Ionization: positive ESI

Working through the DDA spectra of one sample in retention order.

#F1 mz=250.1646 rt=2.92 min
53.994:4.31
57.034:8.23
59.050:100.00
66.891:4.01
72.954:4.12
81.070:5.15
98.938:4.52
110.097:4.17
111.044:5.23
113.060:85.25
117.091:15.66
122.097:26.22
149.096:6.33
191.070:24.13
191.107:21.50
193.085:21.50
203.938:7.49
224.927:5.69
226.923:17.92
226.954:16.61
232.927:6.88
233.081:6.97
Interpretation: The ion is C11H24NO5+.
Peak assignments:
57.034: C3H5O+ loss of C8H19NO4
59.050: C3H7O+ loss of C8H17NO4
81.070: C6H9+ loss of C5H15NO5
111.044: C6H7O2+ loss of C5H17NO3
113.060: C6H9O2+ loss of C5H15NO3
117.091: C6H13O2+ loss of C5H11NO3
149.096: C10H13O+ loss of CH11NO4

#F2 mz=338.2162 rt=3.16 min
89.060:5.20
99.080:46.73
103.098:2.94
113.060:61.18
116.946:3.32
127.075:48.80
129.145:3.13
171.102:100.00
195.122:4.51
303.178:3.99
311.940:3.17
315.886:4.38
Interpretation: Ion C15H32NO7+, likely [M+NH4]+ of C15H28O7; structure open. Likely class: Fatty Acyls.
Chance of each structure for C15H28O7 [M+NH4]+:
CC(=O)CCCCC(=O)OCCOCCOCCOCCO (in silico) 14%
CC(=O)CCC(C)C(=O)OCCOCCOCCOCCO (in silico) 10%
something else 76%
Peak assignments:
89.060: C4H9O2+
99.080: C6H11O+
113.060: C6H9O2+
127.075: C7H11O2+
171.102: C9H15O3+ loss of C6H17NO4
195.122: C8H19O5+ loss of C7H13NO2

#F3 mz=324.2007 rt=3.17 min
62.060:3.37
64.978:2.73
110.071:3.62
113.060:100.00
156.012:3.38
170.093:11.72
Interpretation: No annotation.

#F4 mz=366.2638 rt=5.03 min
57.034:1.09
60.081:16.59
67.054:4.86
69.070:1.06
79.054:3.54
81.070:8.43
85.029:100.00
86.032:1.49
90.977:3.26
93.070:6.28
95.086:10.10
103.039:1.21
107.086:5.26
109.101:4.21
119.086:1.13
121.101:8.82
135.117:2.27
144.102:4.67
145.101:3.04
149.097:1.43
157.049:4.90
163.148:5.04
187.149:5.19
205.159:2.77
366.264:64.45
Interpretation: The ion is C21H36NO4+. Likely class: Fatty Acyls.
Peak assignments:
60.081: C3H10N+
67.054: C5H7+
81.070: C6H9+
85.029: C4H5O2+
93.070: C7H9+
95.086: C7H11+
107.086: C8H11+
109.101: C8H13+
121.101: C9H13+
144.102: C7H14NO2+
157.049: C7H9O4+
163.148: C12H19+
187.149: C14H19+ loss of C7H17NO4
366.264: C21H36NO4+ precursor

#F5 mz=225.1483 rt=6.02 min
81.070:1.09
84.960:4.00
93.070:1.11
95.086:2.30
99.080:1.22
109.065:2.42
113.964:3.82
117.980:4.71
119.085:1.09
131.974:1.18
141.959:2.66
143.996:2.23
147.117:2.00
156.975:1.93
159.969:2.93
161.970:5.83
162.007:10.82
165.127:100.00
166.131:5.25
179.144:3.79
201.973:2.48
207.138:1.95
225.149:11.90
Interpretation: The ion is C13H21O3+.
Chance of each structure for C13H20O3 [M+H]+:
(1-methyl-3-oxo-2-pent-2-enylcyclopentyl) acetate, CCC=CCC1C(=O)CCC1(C)OC(C)=O 20%
something else 80%
Peak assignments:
165.127: C11H17O+ loss of C2H4O2
225.149: C13H21O3+ precursor

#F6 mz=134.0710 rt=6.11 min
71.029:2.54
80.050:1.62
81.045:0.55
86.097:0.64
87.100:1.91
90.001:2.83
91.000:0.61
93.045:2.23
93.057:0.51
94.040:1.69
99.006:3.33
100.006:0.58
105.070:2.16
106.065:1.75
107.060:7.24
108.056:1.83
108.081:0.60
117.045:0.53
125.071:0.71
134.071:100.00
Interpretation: The ion is C7H8N3+.
Peak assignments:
80.050: C5H6N+ loss of C2H2N2
81.045: C4H5N2+ loss of C3H3N
93.045: C5H5N2+ loss of C2H3N
94.040: C4H4N3+ loss of C3H4
107.060: C6H7N2+ loss of HCN
108.056: C5H6N3+ loss of C2H2
117.045: C7H5N2+ loss of NH3
134.071: C7H8N3+ precursor

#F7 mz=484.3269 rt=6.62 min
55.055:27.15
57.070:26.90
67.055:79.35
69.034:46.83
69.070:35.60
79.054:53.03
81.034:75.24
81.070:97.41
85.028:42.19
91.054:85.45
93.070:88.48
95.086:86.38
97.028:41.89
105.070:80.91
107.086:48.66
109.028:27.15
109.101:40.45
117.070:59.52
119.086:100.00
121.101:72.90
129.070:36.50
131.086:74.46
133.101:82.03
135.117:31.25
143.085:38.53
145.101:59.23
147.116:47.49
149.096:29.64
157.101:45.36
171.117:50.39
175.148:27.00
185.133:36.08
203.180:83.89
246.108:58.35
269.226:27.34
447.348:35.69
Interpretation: Ion C26H46NO7+, likely [M+NH4]+ of C26H42O7; structure open.
Peak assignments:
55.055: C4H7+
57.070: C4H9+
67.055: C5H7+
69.034: C4H5O+
69.070: C5H9+
79.054: C6H7+
81.034: C5H5O+
81.070: C6H9+
85.028: C4H5O2+
91.054: C7H7+
93.070: C7H9+
95.086: C7H11+
97.028: C5H5O2+
105.070: C8H9+
107.086: C8H11+
109.028: C6H5O2+
109.101: C8H13+
117.070: C9H9+
119.086: C9H11+
121.101: C9H13+
129.070: C10H9+
131.086: C10H11+
133.101: C10H13+
135.117: C10H15+
143.085: C11H11+
145.101: C11H13+
147.116: C11H15+
149.096: C10H13O+
157.101: C12H13+
171.117: C13H15+
175.148: C13H19+
185.133: C14H17+
203.180: C15H23+

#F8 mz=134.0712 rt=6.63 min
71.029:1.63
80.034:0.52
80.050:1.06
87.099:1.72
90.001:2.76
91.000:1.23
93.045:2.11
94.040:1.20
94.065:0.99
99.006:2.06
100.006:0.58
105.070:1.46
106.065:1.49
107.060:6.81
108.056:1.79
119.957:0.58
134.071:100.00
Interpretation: The ion is C7H8N3+.
Peak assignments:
80.050: C5H6N+ loss of C2H2N2
93.045: C5H5N2+ loss of C2H3N
94.040: C4H4N3+ loss of C3H4
94.065: C6H8N+ loss of CN2
107.060: C6H7N2+ loss of HCN
108.056: C5H6N3+ loss of C2H2
134.071: C7H8N3+ precursor

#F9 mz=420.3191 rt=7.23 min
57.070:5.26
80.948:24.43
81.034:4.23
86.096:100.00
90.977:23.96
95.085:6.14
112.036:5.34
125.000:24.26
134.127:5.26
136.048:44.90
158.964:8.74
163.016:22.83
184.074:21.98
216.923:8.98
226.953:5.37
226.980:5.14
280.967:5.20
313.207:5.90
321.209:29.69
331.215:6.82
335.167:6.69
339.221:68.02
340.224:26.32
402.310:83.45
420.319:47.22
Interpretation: Ion C22H43N3NaO3+, likely [M+Na]+ of C22H43N3O3; structure open. Likely class: Carboxylic acids and derivatives. Another ion of the same compound would help confirm this.
Peak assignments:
57.070: C4H9+
81.034: C5H5O+
86.096: C5H12N+
95.085: C7H11+
112.036: C3H7NNaO2+
136.048: C4H7N3NaO+
402.310: C22H41N3NaO2+ loss of H2O
420.319: C22H43N3NaO3+ precursor

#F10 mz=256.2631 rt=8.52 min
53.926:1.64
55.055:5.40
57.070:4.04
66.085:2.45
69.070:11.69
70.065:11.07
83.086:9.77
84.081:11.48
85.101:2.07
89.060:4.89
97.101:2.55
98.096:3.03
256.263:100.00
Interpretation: Ion C16H34NO+, likely [M+H]+ of C16H33NO; structure open.
Peak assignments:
55.055: C4H7+
57.070: C4H9+ loss of C12H25NO
69.070: C5H9+ loss of C11H25NO
70.065: C4H8N+ loss of C12H26O
83.086: C6H11+ loss of C10H23NO
84.081: C5H10N+ loss of C11H24O
85.101: C6H13+ loss of C10H21NO
97.101: C7H13+ loss of C9H21NO
98.096: C6H12N+ loss of C10H22O
256.263: C16H34NO+ precursor

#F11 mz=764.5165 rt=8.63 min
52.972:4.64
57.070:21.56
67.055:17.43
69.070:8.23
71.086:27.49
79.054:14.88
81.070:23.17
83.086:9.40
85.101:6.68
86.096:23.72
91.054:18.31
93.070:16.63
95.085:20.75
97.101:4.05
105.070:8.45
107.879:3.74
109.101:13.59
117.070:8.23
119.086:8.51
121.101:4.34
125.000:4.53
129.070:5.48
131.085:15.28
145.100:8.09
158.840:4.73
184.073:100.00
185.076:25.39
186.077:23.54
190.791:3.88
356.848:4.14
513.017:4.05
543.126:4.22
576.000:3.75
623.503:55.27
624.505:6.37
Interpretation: The ion is C41H76NNaO8P+. Likely class: Glycerophospholipids. Another ion of the same compound would help confirm this.
Peak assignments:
57.070: C4H9+
67.055: C5H7+
69.070: C5H9+
71.086: C5H11+
79.054: C6H7+
81.070: C6H9+
83.086: C6H11+
85.101: C6H13+
86.096: C5H12N+
91.054: C7H7+
93.070: C7H9+
95.085: C7H11+
97.101: C7H13+
105.070: C8H9+
109.101: C8H13+
117.070: C9H9+
119.086: C9H11+
121.101: C9H13+
129.070: C10H9+
131.085: C10H11+
145.100: C11H13+
